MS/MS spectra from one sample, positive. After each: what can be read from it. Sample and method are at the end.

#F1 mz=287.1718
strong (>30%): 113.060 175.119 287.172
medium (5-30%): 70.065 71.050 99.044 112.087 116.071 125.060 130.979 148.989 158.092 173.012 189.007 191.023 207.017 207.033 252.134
Ion C12H23N4O4+, likely [M+H]+ of C12H22N4O4; structure open. Retention 30 s.
Possible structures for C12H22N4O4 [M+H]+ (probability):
  CC(=O)CCCC(=O)NC(CCCNC(=N)N)C(=O)O (in silico): 12%
  none of these: 88%
Peak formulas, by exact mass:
  287.172: C12H23N4O4+ precursor
  252.134: C12H18N3O3+ loss of H2O + NH3
  175.119: C6H15N4O2+
  158.092: C6H12N3O2+
  125.060: C7H9O2+
  116.071: C5H10NO2+
  113.060: C6H9O2+
  112.087: C5H10N3+
  99.044: C5H7O2+
  71.050: C4H7O+
  70.065: C4H8N+

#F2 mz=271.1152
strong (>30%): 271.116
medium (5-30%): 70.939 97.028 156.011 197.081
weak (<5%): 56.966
Unassigned. Retention 48 s.

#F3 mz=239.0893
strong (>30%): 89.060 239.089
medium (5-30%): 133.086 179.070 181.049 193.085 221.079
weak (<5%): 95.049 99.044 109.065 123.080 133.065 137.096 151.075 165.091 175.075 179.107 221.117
Ion C10H16NaO5+, likely [M+Na]+ of C10H16O5; structure open. Retention 60 s.
Peak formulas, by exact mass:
  239.089: C10H16NaO5+ precursor
  221.079: C10H14NaO4+ loss of H2O
  179.070: C10H11O3+ loss of H5NaO2
  165.091: C10H13O2+ loss of H3NaO3
  151.075: C9H11O2+ loss of CH5NaO3
  137.096: C9H13O+
  133.086: C6H13O3+
  133.065: C9H9O+
  123.080: C8H11O+
  109.065: C7H9O+
  95.049: C6H7O+
  89.060: C4H9O2+

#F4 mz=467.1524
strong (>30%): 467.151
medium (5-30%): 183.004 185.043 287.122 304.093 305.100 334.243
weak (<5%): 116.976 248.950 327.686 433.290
Composition C20H28NaO11+; not identified further. Retention 74 s.
Peak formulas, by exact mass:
  467.151: C20H28NaO11+ precursor
  305.100: C14H18NaO6+
  304.093: C14H17NaO6+•
  248.950: C4H2NaO11+
  185.043: C6H10NaO5+

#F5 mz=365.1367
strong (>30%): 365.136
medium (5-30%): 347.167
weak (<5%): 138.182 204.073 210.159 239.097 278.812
No confident match or formula. Retention 95 s.

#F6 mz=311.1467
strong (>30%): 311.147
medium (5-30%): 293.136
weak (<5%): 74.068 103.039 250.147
Composition C14H24NaO6+; not identified further. Retention 99 s.
Peak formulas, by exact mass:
  311.147: C14H24NaO6+ precursor
  293.136: C14H22NaO5+ loss of H2O
  103.039: C4H7O3+

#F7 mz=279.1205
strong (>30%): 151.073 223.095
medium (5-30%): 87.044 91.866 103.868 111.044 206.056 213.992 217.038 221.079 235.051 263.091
Composition C13H20NaO5+; not identified further. Another ion of the same compound would help confirm this. Retention 101 s.
Peak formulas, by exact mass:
  223.095: C10H16NaO4+ loss of C3H4O
  221.079: C10H14NaO4+ loss of C3H6O
  151.073: C7H12NaO2+
  111.044: C6H7O2+
  87.044: C4H7O2+

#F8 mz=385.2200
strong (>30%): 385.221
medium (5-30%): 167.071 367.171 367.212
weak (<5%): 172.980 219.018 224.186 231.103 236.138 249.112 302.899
No annotation. Retention 120 s.

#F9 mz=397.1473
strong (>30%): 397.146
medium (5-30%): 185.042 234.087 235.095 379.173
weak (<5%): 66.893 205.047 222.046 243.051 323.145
Ion C17H26NaO9+, likely [M+Na]+ of C17H26O9; structure open. Retention 132 s.
Peak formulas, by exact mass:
  397.146: C17H26NaO9+ precursor
  243.051: C10H11O7+
  235.095: C11H16NaO4+
  234.087: C11H15NaO4+•
  205.047: C9H10NaO4+
  185.042: C6H10NaO5+

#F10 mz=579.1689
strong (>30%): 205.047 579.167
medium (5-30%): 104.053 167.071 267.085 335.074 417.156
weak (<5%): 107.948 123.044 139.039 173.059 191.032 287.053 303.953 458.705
Ion C25H32NaO14+, likely [M+Na]+ of C25H32O14; structure open. Retention 137 s.
Peak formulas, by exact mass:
  579.167: C25H32NaO14+ precursor
  417.156: C22H25O8+
  335.074: C14H16NaO8+
  287.053: C13H12NaO6+
  267.085: C11H16NaO6+
  205.047: C9H10NaO4+
  191.032: C8H8NaO4+
  173.059: C11H9O2+
  167.071: C9H11O3+
  139.039: C7H7O3+
  123.044: C7H7O2+

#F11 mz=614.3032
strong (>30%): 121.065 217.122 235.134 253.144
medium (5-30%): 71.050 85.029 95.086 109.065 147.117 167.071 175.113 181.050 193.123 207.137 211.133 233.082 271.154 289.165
Ion C26H48NO15+, likely [M+NH4]+ of C26H44O15; structure open. Retention 162 s.
Peak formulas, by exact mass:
  289.165: C14H25O6+
  271.154: C14H23O5+
  253.144: C14H21O4+
  235.134: C14H19O3+
  233.082: C13H13O4+
  217.122: C14H17O2+
  211.133: C12H19O3+
  207.137: C13H19O2+
  193.123: C12H17O2+
  181.050: C9H9O4+
  175.113: C12H15O+
  167.071: C9H11O3+
  147.117: C11H15+
  121.065: C8H9O+
  109.065: C7H9O+
  95.086: C7H11+
  85.029: C4H5O2+
  71.050: C4H7O+

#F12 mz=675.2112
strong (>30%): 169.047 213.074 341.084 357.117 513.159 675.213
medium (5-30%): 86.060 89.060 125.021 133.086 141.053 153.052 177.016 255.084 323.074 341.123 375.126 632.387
Ion C27H40NaO18+, likely [M+Na]+ of C27H40O18; structure open. Retention 162 s.
Peak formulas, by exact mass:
  675.213: C27H40NaO18+ precursor
  513.159: C21H30NaO13+
  375.126: C14H24NaO10+
  341.123: C16H21O8+
  341.084: C13H18NaO9+
  323.074: C13H16NaO8+
  255.084: C10H16NaO6+
  213.074: C8H14NaO5+
  177.016: C7H6NaO4+
  169.047: C6H10NaO4+
  153.052: C6H10NaO3+
  141.053: C5H10NaO3+
  133.086: C6H13O3+
  125.021: C4H6NaO3+
  89.060: C4H9O2+

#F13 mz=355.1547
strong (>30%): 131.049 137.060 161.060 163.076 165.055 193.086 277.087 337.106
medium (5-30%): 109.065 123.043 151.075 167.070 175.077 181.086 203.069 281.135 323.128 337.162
Composition C21H23O5+; not identified further. Retention 173 s.
Peak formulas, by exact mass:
  323.128: C20H19O4+ loss of CH4O
  193.086: C11H13O3+
  181.086: C10H13O3+
  167.070: C9H11O3+
  165.055: C9H9O3+
  163.076: C10H11O2+
  161.060: C10H9O2+
  151.075: C9H11O2+
  137.060: C8H9O2+
  131.049: C9H7O+
  109.065: C7H9O+

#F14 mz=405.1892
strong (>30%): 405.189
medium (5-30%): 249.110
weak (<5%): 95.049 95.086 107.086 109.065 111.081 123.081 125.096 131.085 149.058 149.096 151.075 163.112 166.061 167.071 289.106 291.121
Ion C20H30NaO7+, likely [M+Na]+ of C20H30O7; structure open. Retention 217 s.
Possible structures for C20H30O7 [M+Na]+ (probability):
  Botcinin I, CCCCC(=O)C=CC(=O)OC1C(C)OC2(C)C(O)C(C)C(=O)OC2C1C: 24%
  none of these: 76%
Peak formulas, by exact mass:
  405.189: C20H30NaO7+ precursor
  291.121: C14H20NaO5+
  249.110: C12H18NaO4+
  167.071: C9H11O3+
  163.112: C11H15O+
  151.075: C9H11O2+
  149.096: C10H13O+
  149.058: C7H10NaO2+
  131.085: C10H11+
  125.096: C8H13O+
  123.081: C8H11O+
  111.081: C7H11O+
  109.065: C7H9O+
  107.086: C8H11+
  95.086: C7H11+
  95.049: C6H7O+

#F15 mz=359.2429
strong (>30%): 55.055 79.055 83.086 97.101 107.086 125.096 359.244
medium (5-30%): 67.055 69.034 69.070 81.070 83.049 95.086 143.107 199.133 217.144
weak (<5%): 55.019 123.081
Formula C19H34O6 ([M+H]+), rings plus double bonds: 3. No structure assigned. Retention 221 s.
Peak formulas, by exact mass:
  359.244: C19H35O6+ precursor
  217.144: C11H21O4+
  199.133: C11H19O3+
  143.107: C8H15O2+
  125.096: C8H13O+
  107.086: C8H11+
  97.101: C7H13+
  95.086: C7H11+
  83.086: C6H11+
  83.049: C5H7O+
  81.070: C6H9+
  79.055: C6H7+
  69.070: C5H9+
  69.034: C4H5O+
  67.055: C5H7+
  55.055: C4H7+
  55.019: C3H3O+

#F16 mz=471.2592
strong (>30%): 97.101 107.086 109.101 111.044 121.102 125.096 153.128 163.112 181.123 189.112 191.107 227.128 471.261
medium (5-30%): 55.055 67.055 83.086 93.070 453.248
Best ion formula, uncertain: C24H39O9+. Retention 244 s.
Peak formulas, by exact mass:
  471.261: C24H39O9+ precursor
  453.248: C24H37O8+ loss of H2O
  227.128: C12H19O4+
  191.107: C12H15O2+
  189.112: C9H17O4+
  181.123: C11H17O2+
  163.112: C11H15O+
  153.128: C10H17O+
  125.096: C8H13O+
  121.102: C9H13+
  111.044: C6H7O2+
  109.101: C8H13+
  107.086: C8H11+
  97.101: C7H13+
  93.070: C7H9+
  83.086: C6H11+
  67.055: C5H7+
  55.055: C4H7+

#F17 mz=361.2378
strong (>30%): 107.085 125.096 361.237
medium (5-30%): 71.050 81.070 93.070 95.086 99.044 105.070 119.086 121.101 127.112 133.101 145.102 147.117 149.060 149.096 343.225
Composition C22H33O4+; not identified further. Retention 250 s.
Peak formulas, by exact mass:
  361.237: C22H33O4+ precursor
  149.096: C10H13O+
  149.060: C9H9O2+
  147.117: C11H15+
  145.102: C11H13+
  133.101: C10H13+
  127.112: C8H15O+
  125.096: C8H13O+
  121.101: C9H13+
  119.086: C9H11+
  107.085: C8H11+
  105.070: C8H9+
  99.044: C5H7O2+
  95.086: C7H11+
  93.070: C7H9+
  81.070: C6H9+
  71.050: C4H7O+

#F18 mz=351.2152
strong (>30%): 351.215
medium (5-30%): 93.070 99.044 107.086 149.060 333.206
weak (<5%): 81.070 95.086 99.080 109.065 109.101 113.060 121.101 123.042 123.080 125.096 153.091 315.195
Best ion formula, uncertain: C20H31O5+. Another ion of the same compound would help confirm this. Retention 251 s.
Peak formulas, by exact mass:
  351.215: C20H31O5+ precursor
  333.206: C20H29O4+ loss of H2O
  315.195: C20H27O3+ loss of 2 H2O
  153.091: C9H13O2+
  149.060: C9H9O2+
  125.096: C8H13O+
  123.080: C8H11O+
  121.101: C9H13+
  113.060: C6H9O2+
  109.101: C8H13+
  109.065: C7H9O+
  107.086: C8H11+
  99.080: C6H11O+
  99.044: C5H7O2+
  95.086: C7H11+
  93.070: C7H9+
  81.070: C6H9+

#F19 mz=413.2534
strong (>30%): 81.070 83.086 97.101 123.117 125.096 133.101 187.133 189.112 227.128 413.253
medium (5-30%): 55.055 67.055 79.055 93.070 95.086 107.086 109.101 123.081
Best ion formula, uncertain: C22H37O7+. Retention 259 s.
Peak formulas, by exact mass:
  413.253: C22H37O7+ precursor
  227.128: C12H19O4+
  189.112: C9H17O4+
  187.133: C10H19O3+
  133.101: C10H13+
  125.096: C8H13O+
  123.117: C9H15+
  123.081: C8H11O+
  109.101: C8H13+
  107.086: C8H11+
  97.101: C7H13+
  95.086: C7H11+
  93.070: C7H9+
  83.086: C6H11+
  81.070: C6H9+
  79.055: C6H7+
  67.055: C5H7+
  55.055: C4H7+

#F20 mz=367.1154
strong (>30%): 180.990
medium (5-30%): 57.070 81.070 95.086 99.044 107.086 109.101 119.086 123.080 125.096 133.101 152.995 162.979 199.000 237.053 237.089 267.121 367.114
Formula only (level 4): ion C14H24O9P+; adduct uncertain. Retention 262 s.
Peak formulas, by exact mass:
  367.114: C14H24O9P+ precursor
  237.089: C9H18O5P+
  237.053: C8H14O6P+
  199.000: C4H8O7P+
  180.990: C4H6O6P+
  162.979: C4H4O5P+
  152.995: C3H6O5P+
  133.101: C10H13+
  125.096: C8H13O+
  123.080: C8H11O+
  119.086: C9H11+
  109.101: C8H13+
  107.086: C8H11+
  99.044: C5H7O2+
  95.086: C7H11+
  81.070: C6H9+
  57.070: C4H9+

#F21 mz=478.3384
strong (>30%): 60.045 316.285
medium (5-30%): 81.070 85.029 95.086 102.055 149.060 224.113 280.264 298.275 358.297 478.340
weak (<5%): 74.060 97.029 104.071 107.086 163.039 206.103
Composition C24H48NO8+; not identified further. Retention 263 s.
Peak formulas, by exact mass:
  478.340: C24H48NO8+ precursor
  358.297: C20H40NO4+
  316.285: C18H38NO3+
  298.275: C18H36NO2+
  280.264: C18H34NO+
  224.113: C8H18NO6+
  206.103: C8H16NO5+
  149.060: C9H9O2+
  102.055: C4H8NO2+
  97.029: C5H5O2+
  95.086: C7H11+
  85.029: C4H5O2+
  81.070: C6H9+
  74.060: C3H8NO+
  60.045: C2H6NO+

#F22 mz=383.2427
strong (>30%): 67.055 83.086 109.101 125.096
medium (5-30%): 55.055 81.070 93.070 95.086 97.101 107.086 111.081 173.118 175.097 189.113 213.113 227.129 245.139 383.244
Formula only (level 4): C21H34O6, [M+H]+. Retention 273 s.
Peak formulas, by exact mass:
  383.244: C21H35O6+ precursor
  245.139: C12H21O5+
  227.129: C12H19O4+
  213.113: C11H17O4+
  189.113: C9H17O4+
  175.097: C8H15O4+
  173.118: C9H17O3+
  125.096: C8H13O+
  111.081: C7H11O+
  109.101: C8H13+
  107.086: C8H11+
  97.101: C7H13+
  95.086: C7H11+
  93.070: C7H9+
  83.086: C6H11+
  81.070: C6H9+
  67.055: C5H7+
  55.055: C4H7+

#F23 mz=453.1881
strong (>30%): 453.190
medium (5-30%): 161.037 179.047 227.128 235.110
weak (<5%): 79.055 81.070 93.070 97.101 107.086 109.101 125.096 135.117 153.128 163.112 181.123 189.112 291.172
Ion C24H30NaO7+, likely [M+Na]+ of C24H30O7; structure open. Another ion of the same compound would help confirm this. Retention 284 s.
Peak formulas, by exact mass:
  453.190: C24H30NaO7+ precursor
  291.172: C19H24NaO+
  235.110: C15H16NaO+
  227.128: C12H19O4+
  189.112: C9H17O4+
  181.123: C11H17O2+
  179.047: C11H8NaO+
  163.112: C11H15O+
  153.128: C10H17O+
  135.117: C10H15+
  125.096: C8H13O+
  109.101: C8H13+
  107.086: C8H11+
  97.101: C7H13+
  93.070: C7H9+
  81.070: C6H9+
  79.055: C6H7+

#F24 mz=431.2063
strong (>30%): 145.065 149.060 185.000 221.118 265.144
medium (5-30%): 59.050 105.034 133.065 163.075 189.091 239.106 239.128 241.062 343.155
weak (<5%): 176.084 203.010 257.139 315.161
Composition C24H31O7+; not identified further. Another ion of the same compound would help confirm this. Retention 285 s.
Peak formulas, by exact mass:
  343.155: C20H23O5+ loss of C4H8O2
  265.144: C15H21O4+
  257.139: C13H21O5+
  239.128: C13H19O4+
  239.106: C16H15O2+
  221.118: C13H17O3+
  189.091: C12H13O2+
  163.075: C10H11O2+
  149.060: C9H9O2+
  145.065: C10H9O+
  133.065: C9H9O+
  105.034: C7H5O+
  59.050: C3H7O+

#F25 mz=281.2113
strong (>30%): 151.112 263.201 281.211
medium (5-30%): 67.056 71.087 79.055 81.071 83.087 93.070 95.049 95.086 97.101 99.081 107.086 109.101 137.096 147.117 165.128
Ion C17H29O3+, likely [M+H]+ of C17H28O3; structure open. Retention 285 s.
Possible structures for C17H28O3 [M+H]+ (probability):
  5-Pentyl-2-furanoctanoic acid, CCCCCc1ccc(CCCCCCCC(=O)O)o1: 34%
  none of these: 66%
Peak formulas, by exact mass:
  281.211: C17H29O3+ precursor
  263.201: C17H27O2+ loss of H2O
  165.128: C11H17O+
  151.112: C10H15O+
  147.117: C11H15+
  137.096: C9H13O+
  109.101: C8H13+
  107.086: C8H11+
  99.081: C6H11O+
  97.101: C7H13+
  95.086: C7H11+
  95.049: C6H7O+
  93.070: C7H9+

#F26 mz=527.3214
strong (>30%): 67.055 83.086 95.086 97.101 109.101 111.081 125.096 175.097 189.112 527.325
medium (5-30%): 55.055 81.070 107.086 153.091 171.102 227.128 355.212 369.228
Level 4: C28H47O9+. Retention 287 s.
Peak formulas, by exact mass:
  527.325: C28H47O9+ precursor
  369.228: C20H33O6+
  355.212: C19H31O6+
  227.128: C12H19O4+
  189.112: C9H17O4+
  175.097: C8H15O4+
  171.102: C9H15O3+
  153.091: C9H13O2+
  125.096: C8H13O+
  111.081: C7H11O+
  109.101: C8H13+
  107.086: C8H11+
  97.101: C7H13+
  95.086: C7H11+
  83.086: C6H11+
  81.070: C6H9+
  67.055: C5H7+
  55.055: C4H7+

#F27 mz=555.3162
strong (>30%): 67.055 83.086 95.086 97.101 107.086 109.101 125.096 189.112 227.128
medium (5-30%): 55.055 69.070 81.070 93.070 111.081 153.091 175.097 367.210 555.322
Formula only (level 4): ion C29H47O10+; adduct uncertain. Retention 290 s.
Peak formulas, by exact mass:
  555.322: C29H47O10+ precursor
  227.128: C12H19O4+
  189.112: C9H17O4+
  175.097: C8H15O4+
  153.091: C9H13O2+
  125.096: C8H13O+
  111.081: C7H11O+
  109.101: C8H13+
  107.086: C8H11+
  97.101: C7H13+
  95.086: C7H11+
  93.070: C7H9+
  83.086: C6H11+
  81.070: C6H9+
  69.070: C5H9+
  67.055: C5H7+
  55.055: C4H7+

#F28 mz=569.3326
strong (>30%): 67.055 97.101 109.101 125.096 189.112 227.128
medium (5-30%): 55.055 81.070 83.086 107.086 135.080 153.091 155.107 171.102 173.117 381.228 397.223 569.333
Formula only (level 4): ion C30H49O10+; adduct uncertain. Retention 300 s.
Peak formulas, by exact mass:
  569.333: C30H49O10+ precursor
  397.223: C21H33O7+
  381.228: C21H33O6+
  227.128: C12H19O4+
  189.112: C9H17O4+
  173.117: C9H17O3+
  171.102: C9H15O3+
  155.107: C9H15O2+
  153.091: C9H13O2+
  135.080: C9H11O+
  125.096: C8H13O+
  109.101: C8H13+
  107.086: C8H11+
  97.101: C7H13+
  83.086: C6H11+
  81.070: C6H9+
  67.055: C5H7+
  55.055: C4H7+

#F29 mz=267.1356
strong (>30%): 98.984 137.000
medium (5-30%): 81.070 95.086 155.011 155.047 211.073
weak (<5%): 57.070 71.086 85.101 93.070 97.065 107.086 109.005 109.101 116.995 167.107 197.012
Ion C11H24O5P+, likely [M+H]+ of C11H23O5P; structure open. Retention 313 s.
Peak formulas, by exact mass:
  211.073: C7H16O5P+ loss of C4H8
  155.047: C4H12O4P+
  155.011: C3H8O5P+
  137.000: C3H6O4P+
  109.005: C2H6O3P+
  98.984: H4O4P+
  95.086: C7H11+
  81.070: C6H9+
  71.086: C5H11+
  57.070: C4H9+

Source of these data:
Source: Homo sapiens
MS platform: Q Exactive
Sample metadata: material: saliva swab; clinical group: Staphylococcus aureus device infection; treatment: bacteriophage therapy with antibiotics; method: C18 reverse phase, positive ESI, Q Exactive; time: day 1; extract: methanol-water (4:1)
Title: Bacteriophage
Accession: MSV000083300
